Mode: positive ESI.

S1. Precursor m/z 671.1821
{"peakList": {"97.0308": 14, "145.0485": [20, "C6H9O4+"], "156.0130": 12, "158.0102": 11, "170.0179": 10, "224.0294": 9, "229.0407": 10, "332.0457": 16, "347.0734": [100, "C17H15O8+"], "348.0864": 16, "359.0008": 9, "360.0216": 10, "375.0185": [10, "C13H11O13+"], "406.0224": 13, "421.9647": 10, "569.1052": 10, "577.5610": 10, "626.9725": 10}}
-> Ion formula C29H35O18+; adduct and structure open. Likely class: Flavonoids. Confidence 0.99. RT = 2.3 min

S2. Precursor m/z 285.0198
{"peakList": {"108.0422": 10, "130.0173": 4, "156.0105": [100, "C6H6NO2S+"], "157.0169": 6, "158.0057": 4, "245.0441": 3, "271.1481": 2, "273.1690": 3, "285.0204": [44, "precursor"]}}
-> Ion formula C10H10ClN4O2S+; adduct and structure open. Likely class: Benzene and substituted derivatives. Possibly formed in the source. Confidence 1.00. RT = 2.3 min

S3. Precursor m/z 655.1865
{"peakList": {"147.0613": 9, "147.0816": 8, "153.0179": [8, "C7H5O4+"], "256.1158": 8, "274.9040": 8, "331.9875": 8, "332.0436": 15, "334.0623": 9, "347.0755": [100, "C17H15O8+"], "348.0876": 17, "404.0791": 8, "429.1045": 8, "443.0962": [10, "C22H19O10+"], "477.5390": 8, "565.1302": [8, "C29H25O12+"], "574.2896": 8, "576.0166": 8, "651.3322": 9}}
-> Ion formula C29H35O17+; adduct and structure open. Likely class: Flavonoids. Confidence 0.99. RT = 2.7 min

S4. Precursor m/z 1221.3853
{"peakList": {"85.0263": 8, "147.0654": [9, "C6H11O4+"], "153.0217": 7, "177.0532": [9, "C10H9O3+"], "195.0270": [7, "C9H7O5+"], "263.0519": 6, "301.0710": [7, "C16H13O6+"], "303.0861": [100, "C16H15O6+"], "304.0909": 15, "345.0967": [11, "C18H17O7+"], "369.0951": [6, "C20H17O7+"], "413.1361": [6, "C26H21O5+"], "431.1362": [6, "C15H27O14+"], "449.1420": [31, "C22H25O10+"], "450.1495": 7, "465.1378": [22, "C22H25O11+"], "611.1953": 25, "612.1908": 7}}
-> Ion formula C56H69O30+; adduct and structure open. Likely class: Flavonoids. Confidence 1.00. RT = 2.8 min.
Ranked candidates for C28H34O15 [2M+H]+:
Hesperidin, COc1ccc(C2CC(=O)c3c(O)cc(OC4OC(COC5OC(C)C(O)C(O)C5O)C(O)C(O)C4O)cc3O2)cc1O: 0.30
Neohesperidin, COc1ccc(C2CC(=O)c3c(O)cc(OC4OC(CO)C(O)C(O)C4OC4OC(C)C(O)C(O)C4O)cc3O2)cc1O: 0.15
Clematin, COc1cc(C2CC(=O)c3c(O)cc(OC4OC(COC5OC(C)C(O)C(O)C5O)C(O)C(O)C4O)cc3O2)ccc1O: 0.04
something else: 0.51

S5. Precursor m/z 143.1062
{"peakList": {"97.1011": [100, "C7H13+"], "98.1042": 12, "127.1146": 11, "128.0620": 7, "131.1115": 12, "132.0574": 14, "138.0679": 8, "138.9831": 13, "143.1067": [79, "precursor"]}}
-> C8H15O2+; most likely C8H14O2 as [M+H]+. No structure assigned. Confidence 0.97. RT = 5.0 min.
Ranked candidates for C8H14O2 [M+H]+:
Cycloheptanecarboxylic acid, O=C(O)C1CCCCCC1: 0.25
something else: 0.75

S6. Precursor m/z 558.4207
{"peakList": {"99.0774": 6, "117.0909": [55, "C6H13O2+"], "175.1308": [75, "C9H19O3+"], "176.1376": 8, "233.1747": [27, "C12H25O4+"], "251.1830": [8, "C12H27O5+"], "271.1641": 7, "292.2319": 10, "349.2641": 8, "361.0195": 8, "373.0696": 5, "379.4698": 8, "410.6877": 6, "504.8305": 8, "541.3945": [82, "C27H57O10+"], "542.3928": [21, "C26H56NO10+"], "543.4028": 10, "558.4195": [100, "precursor"]}}
-> Ion formula C27H60NO10+; adduct and structure open. Confidence 0.97. RT = 5.3 min

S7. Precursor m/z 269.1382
{"peakList": {"105.0344": [6, "C7H5O+"], "107.0859": [45, "C8H11+"], "125.0988": 8, "135.0810": [45, "C9H11O+"], "151.1075": 8, "163.0760": [100, "C10H11O2+"], "164.0757": 7, "181.1219": [62, "C11H17O2+"], "188.0680": 7, "197.0273": 6, "197.0757": 7, "203.0585": 6, "209.1166": [36, "C12H17O3+"], "216.0901": 7, "241.1460": 14, "245.0692": 6, "265.1622": 6, "269.1346": [13, "precursor"]}}
-> Ion formula C14H21O5+; adduct and structure open. Confidence 1.00. RT = 5.7 min

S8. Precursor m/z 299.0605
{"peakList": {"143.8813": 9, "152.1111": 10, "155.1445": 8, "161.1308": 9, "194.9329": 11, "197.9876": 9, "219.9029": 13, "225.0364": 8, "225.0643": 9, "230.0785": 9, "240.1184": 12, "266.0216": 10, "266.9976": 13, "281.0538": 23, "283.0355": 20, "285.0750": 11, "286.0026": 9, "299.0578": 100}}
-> Unknown. RT = 7.9 min

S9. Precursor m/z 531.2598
{"peakList": {"189.0213": 12, "199.1270": [9, "C12H17F2+"], "217.0143": 7, "285.1703": 15, "309.1702": 13, "319.1082": [10, "C24H15O+"], "375.1684": 6, "399.2589": 11, "405.2527": 9, "432.2574": 6, "438.1404": 4, "443.2462": 7, "487.2997": 8, "528.4348": 6, "529.6567": 9, "531.2633": [100, "precursor"]}}
-> Formula only (level 4): C33H33F3N2O, [M+H]+. RT = 9.0 min

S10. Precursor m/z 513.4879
{"peakList": {"81.0624": 8, "85.1011": [8, "C6H13+"], "96.0892": 6, "97.0633": [7, "C6H9O+"], "109.1003": [36, "C8H13+"], "151.1509": 9, "177.1335": 8, "179.1795": [6, "C13H23+"], "221.2221": 7, "239.2380": [100, "C16H31O+"], "240.2452": 19, "257.2483": [94, "C16H33O2+"], "258.2537": 10, "275.2531": 20, "299.0754": 10, "377.2787": 7, "511.2703": 7, "511.4271": 9}}
-> Ion formula C32H65O4+; adduct and structure open. Confidence 1.00. RT = 10.1 min

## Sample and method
Sample origin: Citrus sinensis
Acquired on: maXis 4G
Sample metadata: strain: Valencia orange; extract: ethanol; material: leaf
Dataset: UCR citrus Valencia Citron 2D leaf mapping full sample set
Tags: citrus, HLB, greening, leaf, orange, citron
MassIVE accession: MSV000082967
